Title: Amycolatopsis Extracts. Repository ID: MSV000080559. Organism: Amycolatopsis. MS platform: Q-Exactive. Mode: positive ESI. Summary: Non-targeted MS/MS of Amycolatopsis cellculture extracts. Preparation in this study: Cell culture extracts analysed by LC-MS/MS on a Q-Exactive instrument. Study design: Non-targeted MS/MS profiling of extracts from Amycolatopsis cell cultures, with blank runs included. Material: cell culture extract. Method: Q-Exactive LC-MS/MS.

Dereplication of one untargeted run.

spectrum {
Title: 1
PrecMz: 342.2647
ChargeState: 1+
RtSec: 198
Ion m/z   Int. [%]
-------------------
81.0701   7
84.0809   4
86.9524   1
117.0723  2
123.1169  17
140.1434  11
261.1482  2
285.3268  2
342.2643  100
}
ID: Composition C19H36NO4+; not identified further. Likely class: Fatty Acyls. Estimated probability 1.00.
Annotated peaks: 81.0701 C6H9+ | 84.0809 C5H10N+ | 123.1169 C9H15+ | 140.1434 C9H18N+ | 342.2643 precursor

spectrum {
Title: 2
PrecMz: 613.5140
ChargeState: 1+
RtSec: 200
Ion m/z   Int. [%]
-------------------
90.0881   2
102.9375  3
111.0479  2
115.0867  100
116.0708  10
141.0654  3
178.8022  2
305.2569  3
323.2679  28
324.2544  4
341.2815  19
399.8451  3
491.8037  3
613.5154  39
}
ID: Ion C35H69N2O6+, likely [M+H]+ of C35H68N2O6; structure open. Likely class: Carboxylic acids and derivatives. Estimated probability 0.99.
Annotated peaks: 115.0867 C5H11N2O+ | 116.0708 C5H10NO2+ | 323.2679 C19H35N2O2+ | 324.2544 C19H34NO3+ | 341.2815 C19H37N2O3+ | 613.5154 precursor
Structure candidates for C35H68N2O6 [M+H]+, most likely first: CCCCCCCCCCCCCC(O)CC(=O)OC(CCCCCCCCCCC)CC(=O)NC(CCCN)C(=O)O (in silico), p=0.20 | none of these, p=0.80

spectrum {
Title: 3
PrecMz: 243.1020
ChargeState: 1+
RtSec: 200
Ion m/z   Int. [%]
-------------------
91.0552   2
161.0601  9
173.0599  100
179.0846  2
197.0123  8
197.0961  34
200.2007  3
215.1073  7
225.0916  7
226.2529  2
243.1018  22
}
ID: Composition C15H15O3+; not identified further. Estimated probability 1.00.
Annotated peaks: 161.0601 C10H9O2+ (C5H6O lost) | 173.0599 C11H9O2+ (C4H6O lost) | 197.0961 C14H13O+ (CH2O2 lost) | 215.1073 C14H15O2+ (CO lost) | 225.0916 C15H13O2+ (H2O lost) | 243.1018 precursor

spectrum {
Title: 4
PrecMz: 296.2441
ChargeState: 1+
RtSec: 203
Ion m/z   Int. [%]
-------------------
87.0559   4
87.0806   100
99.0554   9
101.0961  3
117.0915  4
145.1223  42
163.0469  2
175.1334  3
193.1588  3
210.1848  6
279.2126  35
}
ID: Ion C14H34NO5+, likely [M+NH4]+ of C14H30O5; structure open. Likely class: Organooxygen compounds. Estimated probability 0.96.
Annotated peaks: 87.0806 C5H11O+ | 145.1223 C8H17O2+ (C6H17NO3 lost) | 210.1848 C13H24NO+ (CH10O4 lost)
Structure candidates for C14H30O5 [M+NH4]+, most likely first: CCOCC(C)OCC(C)OCC(C)OCC(C)O, p=0.42 | 2-[2-[2-(2-ethoxypropoxy)propoxy]propoxy]propan-1-ol, CCOC(C)COC(C)COC(C)COC(C)CO, p=0.04 | none of these, p=0.54

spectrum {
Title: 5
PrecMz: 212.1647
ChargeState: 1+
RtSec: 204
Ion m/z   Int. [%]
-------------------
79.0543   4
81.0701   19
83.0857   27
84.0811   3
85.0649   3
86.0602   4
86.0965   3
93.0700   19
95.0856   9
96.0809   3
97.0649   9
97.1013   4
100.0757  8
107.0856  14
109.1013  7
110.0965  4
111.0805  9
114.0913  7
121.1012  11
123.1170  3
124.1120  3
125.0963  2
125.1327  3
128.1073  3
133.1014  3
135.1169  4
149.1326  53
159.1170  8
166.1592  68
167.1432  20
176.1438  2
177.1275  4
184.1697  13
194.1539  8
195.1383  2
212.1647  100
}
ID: Composition C12H22NO2+; not identified further. Estimated probability 1.00.
Annotated peaks: 79.0543 C6H7+ (C6H15NO2 lost) | 81.0701 C6H9+ (C6H13NO2 lost) | 83.0857 C6H11+ (C6H11NO2 lost) | 85.0649 C5H9O+ (C7H13NO lost) | 86.0602 C4H8NO+ (C8H14O lost) | 86.0965 C5H12N+ (C7H10O2 lost) | 93.0700 C7H9+ (C5H13NO2 lost) | 95.0856 C7H11+ (C5H11NO2 lost) | 96.0809 C6H10N+ (C6H12O2 lost) | 97.0649 C6H9O+ (C6H13NO lost) | 97.1013 C7H13+ (C5H9NO2 lost) | 100.0757 C5H10NO+ (C7H12O lost) | 107.0856 C8H11+ (C4H11NO2 lost) | 109.1013 C8H13+ (C4H9NO2 lost) | 110.0965 C7H12N+ (C5H10O2 lost) | 111.0805 C7H11O+ (C5H11NO lost) | 114.0913 C6H12NO+ (C6H10O lost) | 121.1012 C9H13+ (C3H9NO2 lost) | 123.1170 C9H15+ (C3H7NO2 lost) | 128.1073 C7H14NO+ (C5H8O lost) | 135.1169 C10H15+ (C2H7NO2 lost) | 149.1326 C11H17+ (CH5NO2 lost) | 159.1170 C12H15+ (2 H2O + NH3 lost) | 166.1592 C11H20N+ (CH2O2 lost) | 167.1432 C11H19O+ (CH3NO lost) | 177.1275 C12H17O+ (H2O + NH3 lost) | 184.1697 C11H22NO+ (CO lost) | 194.1539 C12H20NO+ (H2O lost) | 212.1647 precursor
